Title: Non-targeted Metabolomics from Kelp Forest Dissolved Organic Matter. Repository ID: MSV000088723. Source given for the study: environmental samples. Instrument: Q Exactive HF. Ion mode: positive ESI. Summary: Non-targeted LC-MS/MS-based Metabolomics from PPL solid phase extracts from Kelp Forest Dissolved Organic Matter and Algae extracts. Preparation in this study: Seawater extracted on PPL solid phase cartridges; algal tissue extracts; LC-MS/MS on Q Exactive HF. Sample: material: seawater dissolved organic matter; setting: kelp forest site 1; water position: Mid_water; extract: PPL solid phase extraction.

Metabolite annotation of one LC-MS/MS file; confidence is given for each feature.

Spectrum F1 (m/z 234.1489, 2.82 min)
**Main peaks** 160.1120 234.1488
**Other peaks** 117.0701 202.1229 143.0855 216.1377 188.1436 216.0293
Ion formula C14H20NO2+; adduct and structure open. Estimated probability 1.00.
Peak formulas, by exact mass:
- m/z 117.0701 C9H9+
- m/z 160.1120 C11H14N+
- m/z 202.1229 C13H16NO+
- m/z 234.1488 C14H20NO2+ (precursor)

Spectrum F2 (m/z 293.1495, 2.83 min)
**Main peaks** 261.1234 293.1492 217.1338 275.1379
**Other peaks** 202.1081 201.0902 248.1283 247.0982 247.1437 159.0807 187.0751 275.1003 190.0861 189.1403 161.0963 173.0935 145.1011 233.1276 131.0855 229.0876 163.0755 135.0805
Ion formula C15H21N2O4+; adduct and structure open. Estimated probability 0.97.
Peak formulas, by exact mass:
- m/z 131.0855 C10H11+
- m/z 135.0805 C9H11O+
- m/z 145.1011 C11H13+
- m/z 159.0807 C11H11O+
- m/z 161.0963 C11H13O+
- m/z 163.0755 C10H11O2+
- m/z 173.0935 C7H13N2O3+
- m/z 187.0751 C12H11O2+
- m/z 190.0861 C11H12NO2+
- m/z 202.1081 C9H16NO4+
- m/z 217.1338 C13H17N2O+
- m/z 248.1283 C14H18NO3+
- m/z 261.1234 C14H17N2O3+
- m/z 293.1492 C15H21N2O4+ (precursor)

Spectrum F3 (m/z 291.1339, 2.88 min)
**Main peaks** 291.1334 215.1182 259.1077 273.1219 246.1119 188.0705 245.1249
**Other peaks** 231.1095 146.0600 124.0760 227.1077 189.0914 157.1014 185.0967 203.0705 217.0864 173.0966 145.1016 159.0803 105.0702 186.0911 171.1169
Ion formula C15H19N2O4+; adduct and structure open. Estimated probability 0.99.
Peak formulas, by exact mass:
- m/z 105.0702 C8H9+
- m/z 124.0760 C7H10NO+
- m/z 145.1016 C11H13+
- m/z 146.0600 C9H8NO+
- m/z 157.1014 C12H13+
- m/z 159.0803 C11H11O+
- m/z 171.1169 C13H15+
- m/z 173.0966 C12H13O+
- m/z 185.0967 C13H13O+
- m/z 186.0911 C12H12NO+
- m/z 188.0705 C11H10NO2+
- m/z 189.0914 C12H13O2+
- m/z 203.0705 C12H11O3+
- m/z 215.1182 C13H15N2O+
- m/z 217.0864 C13H13O3+
- m/z 259.1077 C14H15N2O3+
- m/z 291.1334 C15H19N2O4+ (precursor)

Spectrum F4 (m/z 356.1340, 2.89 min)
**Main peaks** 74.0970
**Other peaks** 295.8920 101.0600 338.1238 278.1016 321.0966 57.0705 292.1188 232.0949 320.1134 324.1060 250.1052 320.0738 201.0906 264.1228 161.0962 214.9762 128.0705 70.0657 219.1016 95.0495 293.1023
Ion formula C16H22NO8+; adduct and structure open. Estimated probability 0.98.
Peak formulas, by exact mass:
- m/z 57.0705 C4H9+
- m/z 70.0657 C4H8N+
- m/z 74.0970 C4H12N+
- m/z 95.0495 C6H7O+
- m/z 101.0600 C5H9O2+
- m/z 128.0705 C6H10NO2+
- m/z 161.0962 C11H13O+
- m/z 201.0906 C13H13O2+
- m/z 219.1016 C13H15O3+
- m/z 264.1228 C14H18NO4+
- m/z 292.1188 C15H18NO5+
- m/z 293.1023 C15H17O6+
- m/z 320.1134 C16H18NO6+
- m/z 338.1238 C16H20NO7+

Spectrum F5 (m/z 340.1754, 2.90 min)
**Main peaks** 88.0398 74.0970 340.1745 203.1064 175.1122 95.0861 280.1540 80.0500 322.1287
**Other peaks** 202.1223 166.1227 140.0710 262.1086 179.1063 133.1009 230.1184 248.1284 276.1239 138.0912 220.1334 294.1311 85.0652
Ion formula C17H26NO6+; adduct and structure open. Estimated probability 0.99.
Peak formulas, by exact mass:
- m/z 74.0970 C4H12N+
- m/z 80.0500 C5H6N+
- m/z 85.0652 C5H9O+
- m/z 88.0398 C3H6NO2+
- m/z 95.0861 C7H11+
- m/z 133.1009 C10H13+
- m/z 138.0912 C8H12NO+
- m/z 140.0710 C7H10NO2+
- m/z 166.1227 C10H16NO+
- m/z 175.1122 C12H15O+
- m/z 179.1063 C11H15O2+
- m/z 202.1223 C13H16NO+
- m/z 203.1064 C13H15O2+
- m/z 220.1334 C13H18NO2+
- m/z 230.1184 C14H16NO2+
- m/z 248.1284 C14H18NO3+
- m/z 262.1086 C14H16NO4+
- m/z 276.1239 C15H18NO4+
- m/z 340.1745 C17H26NO6+ (precursor)

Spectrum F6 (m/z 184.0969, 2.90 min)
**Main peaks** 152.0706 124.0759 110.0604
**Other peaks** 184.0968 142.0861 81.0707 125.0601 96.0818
Ion C9H14NO3+, likely [M+H]+ of C9H13NO3; structure open. Estimated probability 0.82.
Peak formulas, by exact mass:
- m/z 110.0604 C6H8NO+
- m/z 124.0759 C7H10NO+
- m/z 152.0706 C8H10NO2+
- m/z 184.0968 C9H14NO3+ (precursor)

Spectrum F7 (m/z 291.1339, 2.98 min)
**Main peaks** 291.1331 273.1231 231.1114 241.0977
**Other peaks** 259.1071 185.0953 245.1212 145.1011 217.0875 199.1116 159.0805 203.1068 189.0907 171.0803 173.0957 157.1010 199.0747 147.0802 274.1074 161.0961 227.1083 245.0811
Ion formula C15H19N2O4+; adduct and structure open. Estimated probability 1.00.
Peak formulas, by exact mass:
- m/z 145.1011 C11H13+
- m/z 147.0802 C10H11O+
- m/z 157.1010 C12H13+
- m/z 159.0805 C11H11O+
- m/z 161.0961 C11H13O+
- m/z 171.0803 C12H11O+
- m/z 173.0957 C12H13O+
- m/z 189.0907 C12H13O2+
- m/z 199.1116 C14H15O+
- m/z 203.1068 C13H15O2+
- m/z 241.0977 C14H13N2O2+
- m/z 245.0811 C14H13O4+
- m/z 273.1231 C15H17N2O3+
- m/z 274.1074 C15H16NO4+
- m/z 291.1331 C15H19N2O4+ (precursor)

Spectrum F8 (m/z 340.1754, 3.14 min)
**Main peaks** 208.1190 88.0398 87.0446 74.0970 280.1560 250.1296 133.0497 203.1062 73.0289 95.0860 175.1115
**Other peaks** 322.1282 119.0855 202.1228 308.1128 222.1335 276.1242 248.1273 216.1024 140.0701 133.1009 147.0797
Ion formula C17H26NO6+; adduct and structure open. Estimated probability 0.99.
Peak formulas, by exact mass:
- m/z 73.0289 C3H5O2+
- m/z 74.0970 C4H12N+
- m/z 87.0446 C4H7O2+
- m/z 88.0398 C3H6NO2+
- m/z 95.0860 C7H11+
- m/z 119.0855 C9H11+
- m/z 133.0497 C5H9O4+
- m/z 133.1009 C10H13+
- m/z 140.0701 C7H10NO2+
- m/z 175.1115 C12H15O+
- m/z 202.1228 C13H16NO+
- m/z 208.1190 C8H18NO5+
- m/z 222.1335 C9H20NO5+
- m/z 250.1296 C10H20NO6+
- m/z 276.1242 C15H18NO4+
- m/z 280.1560 C15H22NO4+

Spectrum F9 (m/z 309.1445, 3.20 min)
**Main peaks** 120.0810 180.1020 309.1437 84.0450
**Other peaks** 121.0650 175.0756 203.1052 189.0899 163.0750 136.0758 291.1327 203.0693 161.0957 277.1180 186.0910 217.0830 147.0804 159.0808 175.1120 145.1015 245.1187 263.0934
Ion C15H21N2O5+, likely [M+H]+ of C15H20N2O5; structure open. Class: Carboxylic acids and derivatives. Estimated probability 0.98.
Possible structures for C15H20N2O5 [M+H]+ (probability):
- 0.21 COC(=O)C(Cc1ccccc1)NC(=O)CCC(N)C(=O)O (in silico)
- 0.04 COC(=O)C(Cc1ccccc1)NC(=O)C(N)CCC(=O)O
- 0.75 something else
Peak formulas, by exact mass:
- m/z 84.0450 C4H6NO+
- m/z 120.0810 C8H10N+
- m/z 121.0650 C8H9O+
- m/z 136.0758 C8H10NO+
- m/z 145.1015 C11H13+
- m/z 147.0804 C10H11O+
- m/z 159.0808 C11H11O+
- m/z 161.0957 C11H13O+
- m/z 163.0750 C10H11O2+
- m/z 175.0756 C11H11O2+
- m/z 175.1120 C12H15O+
- m/z 180.1020 C10H14NO2+
- m/z 186.0910 C12H12NO+
- m/z 217.0830 C8H13N2O5+
- m/z 277.1180 C14H17N2O4+
- m/z 309.1437 C15H21N2O5+ (precursor)

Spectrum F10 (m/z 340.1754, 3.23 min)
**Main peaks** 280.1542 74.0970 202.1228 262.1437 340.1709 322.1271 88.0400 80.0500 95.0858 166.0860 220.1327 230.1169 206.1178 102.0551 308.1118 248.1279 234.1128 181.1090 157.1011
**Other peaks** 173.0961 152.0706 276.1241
Ion C17H26NO6+, likely [M+H]+ of C17H25NO6; structure open. Class: Carboxylic acids and derivatives. Estimated probability 0.88.
Peak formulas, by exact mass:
- m/z 74.0970 C4H12N+
- m/z 80.0500 C5H6N+
- m/z 88.0400 C3H6NO2+
- m/z 95.0858 C7H11+
- m/z 102.0551 C4H8NO2+
- m/z 152.0706 C8H10NO2+
- m/z 157.1011 C12H13+
- m/z 166.0860 C9H12NO2+
- m/z 173.0961 C12H13O+
- m/z 202.1228 C13H16NO+
- m/z 206.1178 C12H16NO2+
- m/z 234.1128 C13H16NO3+
- m/z 248.1279 C14H18NO3+
- m/z 262.1437 C15H20NO3+
- m/z 276.1241 C15H18NO4+
- m/z 280.1542 C15H22NO4+

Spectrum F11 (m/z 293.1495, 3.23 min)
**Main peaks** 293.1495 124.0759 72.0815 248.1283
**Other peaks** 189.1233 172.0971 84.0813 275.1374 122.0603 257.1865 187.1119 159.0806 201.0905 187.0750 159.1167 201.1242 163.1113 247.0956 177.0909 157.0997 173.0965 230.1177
Tentative composition C15H21N2O4+. Estimated probability 0.82.
Peak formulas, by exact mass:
- m/z 72.0815 C4H10N+
- m/z 84.0813 C5H10N+
- m/z 122.0603 C7H8NO+
- m/z 124.0759 C7H10NO+
- m/z 159.0806 C11H11O+
- m/z 159.1167 C12H15+
- m/z 163.1113 C11H15O+
- m/z 172.0971 C8H14NO3+
- m/z 173.0965 C12H13O+
- m/z 177.0909 C11H13O2+
- m/z 187.0750 C12H11O2+
- m/z 187.1119 C13H15O+
- m/z 189.1233 C8H17N2O3+
- m/z 201.1242 C9H17N2O3+
- m/z 230.1177 C14H16NO2+
- m/z 248.1283 C14H18NO3+
- m/z 293.1495 C15H21N2O4+ (precursor)

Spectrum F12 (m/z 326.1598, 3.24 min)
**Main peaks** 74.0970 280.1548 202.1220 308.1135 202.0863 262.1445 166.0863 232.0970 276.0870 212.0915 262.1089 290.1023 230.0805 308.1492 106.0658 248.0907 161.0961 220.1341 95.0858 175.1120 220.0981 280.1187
Ion C16H24NO6+, likely [M+H]+ of C16H23NO6; structure open. Class: Carboxylic acids and derivatives. Estimated probability 0.97.
Peak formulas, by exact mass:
- m/z 74.0970 C4H12N+
- m/z 95.0858 C7H11+
- m/z 106.0658 C7H8N+
- m/z 161.0961 C11H13O+
- m/z 166.0863 C9H12NO2+
- m/z 175.1120 C12H15O+
- m/z 212.0915 C10H14NO4+
- m/z 220.0981 C12H14NO3+
- m/z 220.1341 C13H18NO2+
- m/z 232.0970 C13H14NO3+
- m/z 262.1089 C14H16NO4+
- m/z 262.1445 C15H20NO3+
- m/z 280.1187 C14H18NO5+
- m/z 280.1548 C15H22NO4+
- m/z 308.1492 C16H22NO5+

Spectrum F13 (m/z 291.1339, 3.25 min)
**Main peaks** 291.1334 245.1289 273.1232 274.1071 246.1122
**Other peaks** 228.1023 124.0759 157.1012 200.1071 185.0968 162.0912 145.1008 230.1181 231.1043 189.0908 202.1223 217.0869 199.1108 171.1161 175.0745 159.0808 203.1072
Ion formula C15H19N2O4+; adduct and structure open. Estimated probability 0.99.
Peak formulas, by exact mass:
- m/z 124.0759 C7H10NO+
- m/z 145.1008 C11H13+
- m/z 157.1012 C12H13+
- m/z 159.0808 C11H11O+
- m/z 162.0912 C10H12NO+
- m/z 185.0968 C13H13O+
- m/z 189.0908 C12H13O2+
- m/z 200.1071 C13H14NO+
- m/z 202.1223 C13H16NO+
- m/z 203.1072 C13H15O2+
- m/z 217.0869 C13H13O3+
- m/z 228.1023 C14H14NO2+
- m/z 230.1181 C14H16NO2+
- m/z 245.1289 C14H17N2O2+
- m/z 246.1122 C14H16NO3+
- m/z 273.1232 C15H17N2O3+
- m/z 291.1334 C15H19N2O4+ (precursor)

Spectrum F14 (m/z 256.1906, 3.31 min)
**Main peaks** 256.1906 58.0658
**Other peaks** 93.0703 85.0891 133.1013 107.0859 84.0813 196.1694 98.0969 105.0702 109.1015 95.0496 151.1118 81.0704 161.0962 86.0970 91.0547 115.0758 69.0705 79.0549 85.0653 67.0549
Ion formula C14H26NO3+; adduct and structure open. Estimated probability 0.99.
Peak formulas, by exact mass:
- m/z 58.0658 C3H8N+
- m/z 67.0549 C5H7+
- m/z 69.0705 C5H9+
- m/z 79.0549 C6H7+
- m/z 81.0704 C6H9+
- m/z 84.0813 C5H10N+
- m/z 85.0653 C5H9O+
- m/z 86.0970 C5H12N+
- m/z 91.0547 C7H7+
- m/z 93.0703 C7H9+
- m/z 95.0496 C6H7O+
- m/z 98.0969 C6H12N+
- m/z 105.0702 C8H9+
- m/z 107.0859 C8H11+
- m/z 109.1015 C8H13+
- m/z 115.0758 C6H11O2+
- m/z 133.1013 C10H13+
- m/z 151.1118 C10H15O+
- m/z 161.0962 C11H13O+
- m/z 196.1694 C12H22NO+
- m/z 256.1906 C14H26NO3+ (precursor)

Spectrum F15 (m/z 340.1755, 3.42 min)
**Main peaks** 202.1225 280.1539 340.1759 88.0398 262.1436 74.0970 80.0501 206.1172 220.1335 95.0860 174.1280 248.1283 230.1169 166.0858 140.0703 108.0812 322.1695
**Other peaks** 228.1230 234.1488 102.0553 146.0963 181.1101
Ion C17H26NO6+, likely [M+H]+ of C17H25NO6; structure open. Class: Carboxylic acids and derivatives. Estimated probability 0.91.
Peak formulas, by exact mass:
- m/z 74.0970 C4H12N+
- m/z 80.0501 C5H6N+
- m/z 88.0398 C3H6NO2+
- m/z 95.0860 C7H11+
- m/z 102.0553 C4H8NO2+
- m/z 108.0812 C7H10N+
- m/z 140.0703 C7H10NO2+
- m/z 146.0963 C10H12N+
- m/z 166.0858 C9H12NO2+
- m/z 174.1280 C12H16N+
- m/z 181.1101 C10H15NO2+•
- m/z 202.1225 C13H16NO+
- m/z 206.1172 C12H16NO2+
- m/z 220.1335 C13H18NO2+
- m/z 228.1230 C11H18NO4+
- m/z 234.1488 C14H20NO2+
- m/z 248.1283 C14H18NO3+
- m/z 262.1436 C15H20NO3+
- m/z 340.1759 C17H26NO6+ (precursor)

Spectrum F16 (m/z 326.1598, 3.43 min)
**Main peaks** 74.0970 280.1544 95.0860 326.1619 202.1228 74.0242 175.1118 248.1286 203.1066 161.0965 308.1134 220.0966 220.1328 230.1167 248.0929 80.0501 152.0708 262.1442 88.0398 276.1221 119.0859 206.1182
Ion formula C16H24NO6+; adduct and structure open. Class: Carboxylic acids and derivatives. Estimated probability 1.00.
Peak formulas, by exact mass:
- m/z 74.0242 C2H4NO2+
- m/z 74.0970 C4H12N+
- m/z 80.0501 C5H6N+
- m/z 88.0398 C3H6NO2+
- m/z 95.0860 C7H11+
- m/z 119.0859 C9H11+
- m/z 152.0708 C8H10NO2+
- m/z 161.0965 C11H13O+
- m/z 175.1118 C12H15O+
- m/z 202.1228 C13H16NO+
- m/z 203.1066 C13H15O2+
- m/z 206.1182 C12H16NO2+
- m/z 220.0966 C12H14NO3+
- m/z 220.1328 C13H18NO2+
- m/z 248.0929 C13H14NO4+
- m/z 248.1286 C14H18NO3+
- m/z 262.1442 C15H20NO3+
- m/z 280.1544 C15H22NO4+
- m/z 326.1619 C16H24NO6+ (precursor)

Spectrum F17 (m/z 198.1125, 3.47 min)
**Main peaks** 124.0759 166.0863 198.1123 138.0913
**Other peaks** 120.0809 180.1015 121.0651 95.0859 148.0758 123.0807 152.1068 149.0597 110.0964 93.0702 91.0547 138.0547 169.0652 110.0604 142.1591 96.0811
Ion formula C10H16NO3+; adduct and structure open. Estimated probability 1.00.
Peak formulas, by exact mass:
- m/z 91.0547 C7H7+
- m/z 93.0702 C7H9+
- m/z 95.0859 C7H11+
- m/z 110.0964 C7H12N+
- m/z 120.0809 C8H10N+
- m/z 121.0651 C8H9O+
- m/z 123.0807 C8H11O+
- m/z 124.0759 C7H10NO+
- m/z 138.0913 C8H12NO+
- m/z 148.0758 C9H10NO+
- m/z 149.0597 C9H9O2+
- m/z 152.1068 C9H14NO+
- m/z 166.0863 C9H12NO2+
- m/z 180.1015 C10H14NO2+
- m/z 198.1123 C10H16NO3+ (precursor)

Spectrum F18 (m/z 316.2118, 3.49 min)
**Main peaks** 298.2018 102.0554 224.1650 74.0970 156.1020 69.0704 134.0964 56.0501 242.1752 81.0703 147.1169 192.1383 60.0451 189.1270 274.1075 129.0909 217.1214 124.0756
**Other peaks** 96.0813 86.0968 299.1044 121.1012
No confident match or formula.

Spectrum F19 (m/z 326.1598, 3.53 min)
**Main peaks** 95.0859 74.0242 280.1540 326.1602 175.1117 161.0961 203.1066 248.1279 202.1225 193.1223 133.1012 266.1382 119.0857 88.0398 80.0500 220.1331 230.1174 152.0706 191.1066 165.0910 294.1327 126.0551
Ion C16H24NO6+, likely [M+H]+ of C16H23NO6; structure open. Class: Carboxylic acids and derivatives. Estimated probability 0.96.
Possible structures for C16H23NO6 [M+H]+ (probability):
- 0.08 COC(=O)C(C)C=CC=C(C)C1CNC(C(=O)O)C1CC(=O)O (in silico)
- 0.04 CC(=CC=CC(C)(C)C(=O)O)C1CNC(C(=O)O)C1CC(=O)O
- 0.03 COC(=O)C1NCC(C(C)=CC=CC(C)C(=O)O)C1CC(=O)O (in silico)
- 0.03 COC(=O)CC1C(C(C)=CC=CC(C)C(=O)O)CNC1C(=O)O (in silico)
- 0.82 something else
Peak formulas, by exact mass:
- m/z 74.0242 C2H4NO2+
- m/z 80.0500 C5H6N+
- m/z 88.0398 C3H6NO2+
- m/z 95.0859 C7H11+
- m/z 119.0857 C9H11+
- m/z 126.0551 C6H8NO2+
- m/z 133.1012 C10H13+
- m/z 152.0706 C8H10NO2+
- m/z 161.0961 C11H13O+
- m/z 165.0910 C10H13O2+
- m/z 175.1117 C12H15O+
- m/z 191.1066 C12H15O2+
- m/z 193.1223 C12H17O2+
- m/z 202.1225 C13H16NO+
- m/z 203.1066 C13H15O2+
- m/z 220.1331 C13H18NO2+
- m/z 230.1174 C14H16NO2+
- m/z 248.1279 C14H18NO3+
- m/z 326.1602 C16H24NO6+ (precursor)

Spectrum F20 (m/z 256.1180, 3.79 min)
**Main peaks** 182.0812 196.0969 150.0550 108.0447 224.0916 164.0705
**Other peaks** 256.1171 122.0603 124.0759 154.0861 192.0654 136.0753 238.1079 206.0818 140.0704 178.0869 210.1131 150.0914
Ion formula C12H18NO5+; adduct and structure open. Estimated probability 1.00.
Peak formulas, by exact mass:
- m/z 108.0447 C6H6NO+
- m/z 122.0603 C7H8NO+
- m/z 124.0759 C7H10NO+
- m/z 136.0753 C8H10NO+
- m/z 150.0550 C8H8NO2+
- m/z 154.0861 C8H12NO2+
- m/z 164.0705 C9H10NO2+
- m/z 182.0812 C9H12NO3+
- m/z 192.0654 C10H10NO3+
- m/z 196.0969 C10H14NO3+
- m/z 224.0916 C11H14NO4+
- m/z 238.1079 C12H16NO4+
- m/z 256.1171 C12H18NO5+ (precursor)

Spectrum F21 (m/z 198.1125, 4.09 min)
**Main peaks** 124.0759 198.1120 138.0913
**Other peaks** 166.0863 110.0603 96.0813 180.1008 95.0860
Ion C10H16NO3+, likely [M+H]+ of C10H15NO3; structure open. Estimated probability 0.73.
Peak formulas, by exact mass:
- m/z 96.0813 C6H10N+
- m/z 110.0603 C6H8NO+
- m/z 124.0759 C7H10NO+
- m/z 138.0913 C8H12NO+
- m/z 166.0863 C9H12NO2+
- m/z 198.1120 C10H16NO3+ (precursor)

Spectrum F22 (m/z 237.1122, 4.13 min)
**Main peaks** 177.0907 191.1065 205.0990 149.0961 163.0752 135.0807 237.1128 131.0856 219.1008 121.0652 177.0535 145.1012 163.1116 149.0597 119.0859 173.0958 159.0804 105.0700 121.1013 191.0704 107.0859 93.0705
Ion formula C13H17O4+; adduct and structure open. Estimated probability 1.00.
Peak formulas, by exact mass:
- m/z 93.0705 C7H9+
- m/z 105.0700 C8H9+
- m/z 107.0859 C8H11+
- m/z 119.0859 C9H11+
- m/z 121.0652 C8H9O+
- m/z 121.1013 C9H13+
- m/z 131.0856 C10H11+
- m/z 135.0807 C9H11O+
- m/z 145.1012 C11H13+
- m/z 149.0597 C9H9O2+
- m/z 149.0961 C10H13O+
- m/z 159.0804 C11H11O+
- m/z 163.0752 C10H11O2+
- m/z 163.1116 C11H15O+
- m/z 173.0958 C12H13O+
- m/z 177.0907 C11H13O2+
- m/z 191.0704 C11H11O3+
- m/z 191.1065 C12H15O2+
- m/z 237.1128 C13H17O4+ (precursor)

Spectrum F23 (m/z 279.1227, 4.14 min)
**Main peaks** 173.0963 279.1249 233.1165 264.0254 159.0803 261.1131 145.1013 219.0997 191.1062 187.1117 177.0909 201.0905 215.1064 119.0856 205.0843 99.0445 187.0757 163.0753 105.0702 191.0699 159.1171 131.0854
Ion formula C15H19O5+; adduct and structure open. Estimated probability 1.00.
Peak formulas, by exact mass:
- m/z 99.0445 C5H7O2+
- m/z 105.0702 C8H9+
- m/z 119.0856 C9H11+
- m/z 131.0854 C10H11+
- m/z 145.1013 C11H13+
- m/z 159.0803 C11H11O+
- m/z 159.1171 C12H15+
- m/z 163.0753 C10H11O2+
- m/z 173.0963 C12H13O+
- m/z 177.0909 C11H13O2+
- m/z 187.0757 C12H11O2+
- m/z 187.1117 C13H15O+
- m/z 191.0699 C11H11O3+
- m/z 191.1062 C12H15O2+
- m/z 215.1064 C14H15O2+
- m/z 261.1131 C15H17O4+
- m/z 279.1249 C15H19O5+ (precursor)

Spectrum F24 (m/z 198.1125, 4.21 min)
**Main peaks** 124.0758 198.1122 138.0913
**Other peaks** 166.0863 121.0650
Ion C10H16NO3+, likely [M+H]+ of C10H15NO3; structure open. Estimated probability 0.73.
Peak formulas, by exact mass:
- m/z 124.0758 C7H10NO+
- m/z 138.0913 C8H12NO+
- m/z 166.0863 C9H12NO2+
- m/z 198.1122 C10H16NO3+ (precursor)

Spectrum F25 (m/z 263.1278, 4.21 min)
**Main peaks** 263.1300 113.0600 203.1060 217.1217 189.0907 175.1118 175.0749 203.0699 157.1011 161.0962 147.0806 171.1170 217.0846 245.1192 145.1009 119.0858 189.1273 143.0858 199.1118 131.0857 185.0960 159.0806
Ion formula C15H19O4+; adduct and structure open. Estimated probability 1.00.
Peak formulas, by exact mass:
- m/z 113.0600 C6H9O2+
- m/z 119.0858 C9H11+
- m/z 131.0857 C10H11+
- m/z 143.0858 C11H11+
- m/z 145.1009 C11H13+
- m/z 147.0806 C10H11O+
- m/z 157.1011 C12H13+
- m/z 159.0806 C11H11O+
- m/z 161.0962 C11H13O+
- m/z 171.1170 C13H15+
- m/z 175.0749 C11H11O2+
- m/z 175.1118 C12H15O+
- m/z 185.0960 C13H13O+
- m/z 189.0907 C12H13O2+
- m/z 189.1273 C13H17O+
- m/z 199.1118 C14H15O+
- m/z 203.0699 C12H11O3+
- m/z 263.1300 C15H19O4+ (precursor)
